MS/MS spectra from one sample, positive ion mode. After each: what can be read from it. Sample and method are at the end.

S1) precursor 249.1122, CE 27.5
strong (>30%): 249.1124 [precursor]
medium (5-30%): 159.0807 [C11H11O+ (C3H6O3 lost)] 129.0702 [C10H9+] 187.0757 [C12H11O2+ (C2H6O2 lost)] 131.0858 [C10H11+] 204.0784 [C12H12O3+•] 189.0913 [C12H13O2+ (C2H4O2 lost)] 128.0623 [C10H8+•] 170.0729 [C12H10O+•] 157.0650 [C11H9O+ (C3H8O3 lost)] 141.0699 [C11H9+] 144.0572 [C10H8O+•] 161.0964 [C11H13O+ (C3H4O3 lost)] 203.0703 [C12H11O3+ (C2H6O lost)] 231.1022 [C14H15O3+ (H2O lost)]
weak (<5%): 91.0550 [C7H7+] 171.0802 [C12H11O+ (C2H6O3 lost)] 145.0650 [C10H9O+] 161.0597 [C10H9O2+ (C4H8O2 lost)] 115.0546 [C9H7+] 216.0780 [C13H12O3+•] 142.0783 [C11H10+•] 173.0599 [C11H9O2+ (C3H8O2 lost)] 116.0625 [C9H8+•] 143.0856 [C11H11+] 133.0651 [C9H9O+] 146.0729 [C10H10O+•] 189.0553 [C11H9O3+ (C3H8O lost)]
Assignment: The ion is C14H17O4+. Confidence 1.00.

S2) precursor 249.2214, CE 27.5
strong (>30%): 249.2214 [precursor] 81.0342 [C5H5O+] 67.0551 [C5H7+] 81.0706 [C6H9+]
medium (5-30%): 69.0707 [C5H9+] 151.1120 [C10H15O+ (C7H14 lost)] 95.0497 [C6H7O+] 95.0861 [C7H11+] 93.0704 [C7H9+] 55.0551 [C4H7+] 79.0549 [C6H7+] 107.0860 [C8H11+] 109.1016 [C8H13+] 91.0548 [C7H7+] 105.0703 [C8H9+] 53.0395 [C4H5+] 133.1014 [C10H13+] 83.0499 [C5H7O+] 121.1014 [C9H13+] 119.0858 [C9H11+] 231.2111 [C17H27+ (H2O lost)] 83.0861 [C6H11+] 109.0653 [C7H9O+] 123.1173 [C9H15+] 165.1276 [C11H17O+ (C6H12 lost)] 97.1016 [C7H13+] 57.0706 [C4H9+] 147.1168 [C11H15+]
Assignment: The ion is C17H29O+. Confidence 1.00.

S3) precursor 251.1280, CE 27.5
strong (>30%): 215.1068 [C14H15O2+ (2 H2O lost)] 98.9847 187.1117 [C13H15O+ (CH2O2 + H2O lost)] 145.1013 [C11H13+] 93.0705 [C7H9+] 105.0703 [C8H9+] 121.0650 [C8H9O+] 159.1169 [C12H15+ (C2H4O4 lost)] 139.0754 [C8H11O2+] 109.0653 [C7H9O+] 233.1174 [C14H17O3+ (H2O lost)] 197.0963 [C14H13O+ (3 H2O lost)] 79.0549 [C6H7+] 91.0548 [C7H7+] 81.0705 [C6H9+]
medium (5-30%): 95.0496 [C6H7O+] 205.1226 [C13H17O2+ (CH2O2 lost)] 251.1273 [precursor] 173.0963 [C12H13O+ (C2H6O3 lost)] 157.0862 [C8H13O3+ (C6H6O lost)] 163.1119 [C11H15O+ (C3H4O3 lost)] 131.0856 [C10H11+] 67.0550 [C5H7+] 107.0496 [C7H7O+] 97.0654 [C6H9O+] 119.0859 [C9H11+] 191.1065 [C12H15O2+ (C2H4O2 lost)] 107.0859 [C8H11+]
Assignment: The ion is C14H19O4+. Confidence 1.00.

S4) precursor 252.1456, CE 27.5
strong (>30%): 136.0619 [C5H6N5+] 252.1456 [precursor]
medium (5-30%): 234.1351 [C11H16N5O+ (H2O lost)] 105.0340 [C7H5O+]
weak (<5%): 206.0533 81.0706
Assignment: C11H18N5O2+; most likely C11H17N5O2 as [M+H]+. No structure assigned. Confidence 0.87.

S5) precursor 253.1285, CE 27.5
strong (>30%): 73.0656 [C4H9O+]
medium (5-30%): 85.0291 [C4H5O2+] 98.9847
weak (<5%): 91.0761 [C4H11O2+] 97.0290 [C5H5O2+] 69.0343 [C4H5O+] 127.0394 [C6H7O3+]
Assignment: C10H21O7+; most likely C10H20O7 as [M+H]+. No structure assigned. Confidence 0.97.

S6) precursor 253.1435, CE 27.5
strong (>30%): 121.0651 [C8H9O+] 217.1226 [C14H17O2+ (2 H2O lost)] 235.1331 [C14H19O3+ (H2O lost)] 81.0707 [C6H9+] 93.0705 [C7H9+] 109.0653 [C7H9O+] 199.1120 [C14H15O+ (3 H2O lost)]
medium (5-30%): 98.9848 253.1436 [precursor] 105.0704 [C8H9+] 147.1170 [C11H15+] 79.0550 [C6H7+] 189.1276 [C13H17O+ (CH2O2 + H2O lost)] 107.0860 [C8H11+] 95.0861 [C7H11+] 175.1122 [C12H15O+ (C2H6O3 lost)] 91.0549 [C7H7+] 97.0653 [C6H9O+] 119.0859 [C9H11+] 193.1224 [C12H17O2+ (C2H4O2 lost)] 107.0497 [C7H7O+] 139.0755 [C8H11O2+] 171.1170 [C13H15+ (CH6O4 lost)] 157.1012 [C12H13+ (C2H8O4 lost)] 161.1327 [C12H17+ (C2H4O4 lost)] 95.0498 [C6H7O+] 127.0759 [C7H11O2+] 207.1382 [C13H19O2+ (CH2O2 lost)]
Assignment: The ion is C14H21O4+. Confidence 1.00.

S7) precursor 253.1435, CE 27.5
strong (>30%): 121.0651 [C8H9O+] 217.1226 [C14H17O2+ (2 H2O lost)] 235.1331 [C14H19O3+ (H2O lost)] 81.0707 [C6H9+] 93.0705 [C7H9+] 109.0653 [C7H9O+] 199.1120 [C14H15O+ (3 H2O lost)]
medium (5-30%): 98.9848 253.1436 [precursor] 105.0704 [C8H9+] 147.1170 [C11H15+] 79.0550 [C6H7+] 189.1276 [C13H17O+ (CH2O2 + H2O lost)] 107.0860 [C8H11+] 95.0861 [C7H11+] 175.1122 [C12H15O+ (C2H6O3 lost)] 91.0549 [C7H7+] 97.0653 [C6H9O+] 119.0859 [C9H11+] 193.1224 [C12H17O2+ (C2H4O2 lost)] 107.0497 [C7H7O+] 139.0755 [C8H11O2+] 171.1170 [C13H15+ (CH6O4 lost)] 157.1012 [C12H13+ (C2H8O4 lost)] 161.1327 [C12H17+ (C2H4O4 lost)] 95.0498 [C6H7O+] 127.0759 [C7H11O2+] 207.1382 [C13H19O2+ (CH2O2 lost)]
Assignment: The ion is C14H21O4+. Confidence 1.00.

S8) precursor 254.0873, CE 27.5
strong (>30%): 219.0502 [C8H11O7+ (H2O + NH3 lost)] 159.0291 [C6H7O5+ (C2H9NO3 lost)]
medium (5-30%): 103.0395 [C4H7O3+] 75.0449 [C3H7O2+] 71.0136 [C3H3O2+] 61.0294 [C2H5O2+]
weak (<5%): 131.0339 [C5H7O4+]
Assignment: C8H16NO8+; most likely C8H12O8 as [M+NH4]+. No structure assigned. Confidence 0.99.
Chance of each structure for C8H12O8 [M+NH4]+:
- COC(=O)C(O)C(O)(C(=O)OC)C(=O)OC (in silico) (0.13)
- COC(=O)C(O)C(O)(CC(=O)O)C(=O)OC (0.09)
- not listed (0.78)

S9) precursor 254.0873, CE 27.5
strong (>30%): 219.0501 [C8H11O7+ (H2O + NH3 lost)] 159.0290 [C6H7O5+ (C2H9NO3 lost)]
medium (5-30%): 75.0448 [C3H7O2+] 103.0395 [C4H7O3+] 71.0136 [C3H3O2+] 187.0238 [C7H7O6+ (CH9NO2 lost)]
weak (<5%): 131.0335 [C5H7O4+] 61.0292 [C2H5O2+] 87.0444
Assignment: C8H16NO8+; most likely C8H12O8 as [M+NH4]+. No structure assigned. Confidence 0.99.
Chance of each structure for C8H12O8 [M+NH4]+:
- COC(=O)C(O)C(O)(C(=O)OC)C(=O)OC (in silico) (0.13)
- COC(=O)C(O)C(O)(CC(=O)O)C(=O)OC (0.09)
- not listed (0.78)

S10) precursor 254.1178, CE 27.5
strong (>30%): 254.1177 [precursor] 119.0495 [C8H7O+]
medium (5-30%): 213.0910 [C14H13O2+ (C2H3N lost)] 91.0548 [C7H7+] 195.0804 [C14H11O+ (C2H5NO lost)]
weak (<5%): 167.0857 [C13H11+ (C3H5NO2 lost)] 137.0599 [C8H9O2+] 185.0964 [C13H13O+ (C3H3NO lost)] 107.0496 [C7H7O+] 157.1017 [C12H13+ (C4H3NO2 lost)] 95.0496 [C6H7O+] 165.0700 [C13H9+ (C3H7NO2 lost)] 157.0648 [C11H9O+ (C5H7NO lost)] 198.0673 98.9846 152.0621 98.9759 129.0699 160.0756 170.0725 65.0393 142.0778
Assignment: The ion is C16H16NO2+. Confidence 0.99.

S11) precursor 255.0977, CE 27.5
strong (>30%): 123.0556 [C6H7N2O+]
medium (5-30%): 106.0292 [C6H4NO+]
weak (<5%): 57.0344 [C3H5O+]
Assignment: Putatively Nicotinamide riboside (C11H15N2O5, [M]+): NC(=O)c1ccc[n+](C2OC(CO)C(O)C2O)c1.

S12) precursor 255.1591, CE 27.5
strong (>30%): 85.0655 [C5H9O+] 255.1587 [precursor]
medium (5-30%): 219.1381 [C14H19O2+ (2 H2O lost)] 237.1485 [C14H21O3+ (H2O lost)] 153.0910 [C9H13O2+] 201.1274 [C14H17O+ (3 H2O lost)] 71.0499 [C4H7O+] 67.0551 [C5H7+] 159.1169 [C12H15+ (C2H8O4 lost)] 93.0705 [C7H9+] 131.0858 [C10H11+] 105.0703 [C8H9+] 183.1169 [C14H15+ (H8O4 lost)] 91.0548 [C7H7+] 135.0805 [C9H11O+] 117.0702 [C9H9+] 173.1327 [C13H17+ (CH6O4 lost)] 79.0550 [C6H7+] 107.0861 [C8H11+] 81.0706 [C6H9+] 133.1011 [C10H13+] 145.1012 [C11H13+] 119.0857 [C9H11+] 57.0708 [C4H9+] 157.1017 [C12H13+ (C2H10O4 lost)] 95.0860 [C7H11+] 123.0808 [C8H11O+] 147.0799
Assignment: C14H23O4+; most likely C14H22O4 as [M+H]+. No structure assigned. Confidence 0.84.

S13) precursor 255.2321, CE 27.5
strong (>30%): 69.0707 [C5H9+] 57.0708 [C4H9+] 83.0862 [C6H11+] 55.0551 [C4H7+] 81.0706 [C6H9+] 219.2109 [C16H27+ (2 H2O lost)] 97.1018 [C7H13+] 71.0864 [C5H11+] 95.0861 [C7H11+] 93.0705 [C7H9+] 121.1015 [C9H13+] 135.1169 [C10H15+] 67.0551 [C5H7+] 149.1328 237.2215 [C16H29O+ (H2O lost)] 107.0860 [C8H11+] 97.0654 [C6H9O+]
medium (5-30%): 109.1017 [C8H13+] 79.0549 [C6H7+] 85.1019 [C6H13+] 163.1483 139.1120 [C9H15O+] 111.0809 [C7H11O+] 153.1275 [C10H17O+] 125.0963 [C8H13O+] 123.1171 [C9H15+] 98.9846 111.1172 [C8H15+]
Assignment: The ion is C16H31O2+. Confidence 1.00.

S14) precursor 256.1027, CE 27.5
strong (>30%): 124.0396 189.0395 [C7H9O6+ (CH9NO2 lost)]
medium (5-30%): 251.0253 129.0185 [C5H5O4+] 123.0555 124.0590 57.0343 [C3H5O+] 161.0444 [C6H9O5+ (C2H9NO3 lost)] 115.0393 [C5H7O3+] 203.0552 [C8H11O6+ (2 H2O + NH3 lost)] 233.0146 157.0134 [C6H5O5+ (C2H13NO3 lost)] 85.0291 [C4H5O2+] 101.0238 [C4H5O3+] 138.0550 115.0244 61.0292 [C2H5O2+] 143.0338 [C6H7O4+] 73.0292 [C3H5O2+] 133.0499 [C5H9O4+] 55.0187 [C3H3O+] 119.0193 87.0447 [C4H7O2+] 69.0344 [C4H5O+] 133.0349 97.0289 [C5H5O2+] 171.0291 [C7H7O5+ (CH11NO3 lost)] 212.0412 [C5H10NO8+ (C3H8 lost)]
Assignment: The ion is C8H18NO8+. Confidence 1.00.

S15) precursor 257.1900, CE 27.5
strong (>30%): 257.1903 [precursor] 121.1015 [C9H13+] 199.1482 [C15H19+ (C3H6O lost)]
medium (5-30%): 135.0807 [C9H11O+] 105.0703 [C8H9+] 95.0861 [C7H11+] 119.0858 [C9H11+] 93.0705 [C7H9+] 157.1012 [C12H13+] 145.1012 [C11H13+] 107.0859 [C8H11+] 81.0706 [C6H9+] 173.1329 [C13H17+ (C5H8O lost)] 109.1016 [C8H13+] 131.0858 [C10H11+] 143.0858 [C11H11+] 239.1796 [C18H23+ (H2O lost)] 237.1245 98.9759 159.1171 [C12H15+ (C6H10O lost)] 67.0550 [C5H7+] 55.0551 [C4H7+] 133.1016 [C10H13+] 79.0549 [C6H7+] 91.0547 [C7H7+] 171.1174 [C13H15+ (C5H10O lost)] 183.1166 [C14H15+ (C4H10O lost)] 69.0707 [C5H9+]
Assignment: The ion is C18H25O+. Likely class: Prenol lipids. Confidence 1.00.

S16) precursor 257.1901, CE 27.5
strong (>30%): 131.0857 [C10H11+] 145.1013 [C11H13+] 239.1796 [C18H23+ (H2O lost)] 257.1902 [precursor] 159.1170 [C12H15+ (C6H10O lost)] 117.0702 [C9H9+] 171.1169 [C13H15+ (C5H10O lost)] 183.1170 [C14H15+ (C4H10O lost)] 129.0702 [C10H9+] 67.0551 [C5H7+] 143.0856 [C11H11+]
medium (5-30%): 157.1013 [C12H13+] 197.1326 [C15H17+ (C3H8O lost)] 173.1327 [C13H17+ (C5H8O lost)] 141.0700 [C11H9+] 81.0706 [C6H9+] 169.1015 [C13H13+ (C5H12O lost)] 91.0549 [C7H7+] 155.0856 [C12H11+] 105.0703 [C8H9+] 133.1013 [C10H13+] 55.0551 [C4H7+] 128.0621 95.0861 [C7H11+] 69.0708 [C5H9+] 79.0549 [C6H7+] 185.1327 [C14H17+ (C4H8O lost)] 211.1488 [C16H19+ (C2H6O lost)]
Assignment: The ion is C18H25O+. Confidence 1.00.

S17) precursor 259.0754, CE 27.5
strong (>30%): 146.0271 [C5H8NO2S+] 100.0221 [C4H6NS+] 259.0753 [precursor]
medium (5-30%): 213.0695 [C9H13N2O2S+ (CH2O2 lost)] 98.9759 56.9656 158.9967 85.0291 [C4H5O2+] 177.0071 97.0290 [C5H5O2+] 74.0067 [C2H4NS+] 178.0495 [C9H8NO3+ (CH7NOS lost)] 235.0119 217.0021
weak (<5%): 116.9865 169.0441 [C7H9N2OS+ (C3H6O3 lost)] 112.9913 [CH5O4S+] 69.0343 [C4H5O+] 118.0326 [C4H8NOS+] 110.9759 128.9861 235.0488 70.9812 131.0019
Assignment: The ion is C10H15N2O4S+. Likely class: Carboxylic acids and derivatives. Confidence 0.99.

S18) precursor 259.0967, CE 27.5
strong (>30%): 91.0548 [C7H7+] 163.0391 [C9H7O3+ (C6H8O lost)]
medium (5-30%): 241.0859 [C15H13O3+ (H2O lost)] 181.0497 [C9H9O4+ (C6H6 lost)] 97.0653 [C6H9O+] 131.0493 [C9H7O+] 259.0972 [precursor] 151.0390 [C8H7O3+]
weak (<5%): 215.0703 69.0707 135.0441 103.0546 173.0233
Assignment: The ion is C15H15O4+. Confidence 1.00.

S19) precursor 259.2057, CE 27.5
strong (>30%): 175.1483 [C13H19+ (C5H8O lost)] 259.2058 [precursor] 119.0858 [C9H11+] 161.1327 [C12H17+ (C6H10O lost)] 69.0707 [C5H9+] 145.1012 [C11H13+] 133.1013 [C10H13+] 159.1170 [C12H15+]
medium (5-30%): 71.0499 [C4H7O+] 105.0703 [C8H9+] 201.1640 [C15H21+ (C3H6O lost)] 123.1171 [C9H15+] 107.0860 [C8H11+] 111.0808 [C7H11O+] 85.0654 [C5H9O+] 135.0807 [C9H11O+] 95.0860 [C7H11+] 147.1170 [C11H15+] 81.0706 [C6H9+] 121.1013 [C9H13+] 93.0704 [C7H9+] 241.1949 [C18H25+ (H2O lost)] 171.1171 [C13H15+ (C5H12O lost)] 109.1016 [C8H13+] 91.0549 [C7H7+] 131.0858 [C10H11+] 185.1323 [C14H17+ (C4H10O lost)] 157.1011 [C12H13+]
Assignment: The ion is C18H27O+. Likely class: Prenol lipids. Confidence 1.00.

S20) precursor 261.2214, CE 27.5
strong (>30%): 261.2214 [precursor] 93.0704 [C7H9+] 79.0549 [C6H7+] 81.0706 [C6H9+] 107.0860 [C8H11+] 121.1014 [C9H13+]
medium (5-30%): 67.0551 [C5H7+] 243.2109 [C18H27+ (H2O lost)] 135.1169 [C10H15+] 95.0861 [C7H11+] 149.1326 [C11H17+] 91.0548 [C7H7+] 163.1482 [C12H19+ (C6H10O lost)] 105.0703 [C8H9+] 145.1012 [C11H13+] 119.0858 [C9H11+] 109.1016 [C8H13+] 131.0857 [C10H11+] 133.1013 [C10H13+] 147.1169 [C11H15+] 161.1326 [C12H17+] 55.0551 [C4H7+] 69.0707 [C5H9+] 173.1327 [C13H17+ (C5H12O lost)] 159.1169 [C12H15+] 83.0862 [C6H11+] 187.1482 [C14H19+ (C4H10O lost)]
weak (<5%): 117.0703 [C9H9+]
Assignment: The ion is C18H29O+. Confidence 1.00.

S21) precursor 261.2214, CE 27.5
strong (>30%): 261.2213 [precursor] 93.0704 [C7H9+] 79.0549 [C6H7+] 81.0706 [C6H9+] 107.0859 [C8H11+] 121.1014 [C9H13+]
medium (5-30%): 67.0550 [C5H7+] 95.0861 [C7H11+] 135.1169 [C10H15+] 243.2108 [C18H27+ (H2O lost)] 149.1326 [C11H17+] 91.0548 [C7H7+] 163.1481 [C12H19+ (C6H10O lost)] 105.0703 [C8H9+] 109.1015 [C8H13+] 145.1012 [C11H13+] 147.1169 [C11H15+] 119.0858 [C9H11+] 131.0857 [C10H11+] 161.1324 [C12H17+] 133.1014 [C10H13+] 159.1169 [C12H15+] 69.0707 [C5H9+] 55.0551 [C4H7+] 173.1328 [C13H17+ (C5H12O lost)] 187.1483 [C14H19+ (C4H10O lost)] 83.0862 [C6H11+] 117.0702 [C9H9+]
Assignment: The ion is C18H29O+. Confidence 1.00.

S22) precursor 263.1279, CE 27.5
strong (>30%): 135.0806 [C9H11O+] 245.1175 [C15H17O3+ (H2O lost)] 203.1069 [C13H15O2+ (C2H4O2 lost)]
medium (5-30%): 187.1120 [C13H15O+ (C2H4O3 lost)] 263.1280 [precursor] 233.1174 199.1119 [C14H15O+ (CH2O2 + H2O lost)] 227.1070 [C15H15O2+ (2 H2O lost)] 215.1069 217.1226 [C14H17O2+ (CH2O2 lost)] 97.0654 [C6H9O+] 107.0861 [C8H11+] 69.0343 [C4H5O+] 173.0965 [C12H13O+ (C3H6O3 lost)] 147.0806 [C10H11O+] 156.0936 171.1169 [C13H15+ (C2H4O4 lost)] 105.0705 [C8H9+] 131.0860 [C10H11+] 159.1170 [C12H15+] 81.0706 [C6H9+] 157.1011 [C12H13+] 159.0808 [C11H11O+] 142.0780 91.0548 [C7H7+] 123.0443 [C7H7O2+] 143.0862 [C11H11+] 172.0878
Assignment: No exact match. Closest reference: Rupestonic acid, C=C(C(=O)O)C1CCC(C)C2CC(=O)C(C)=C2C1 ([M+H]+ 249.1485), shifted by +13.9793 (+O -H2). Likely C15H18O4, observed as [M+H]+. The link is tentative.

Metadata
Organism listed for the study: Salix chienii
Mass spectrometer: Q Exactive
Data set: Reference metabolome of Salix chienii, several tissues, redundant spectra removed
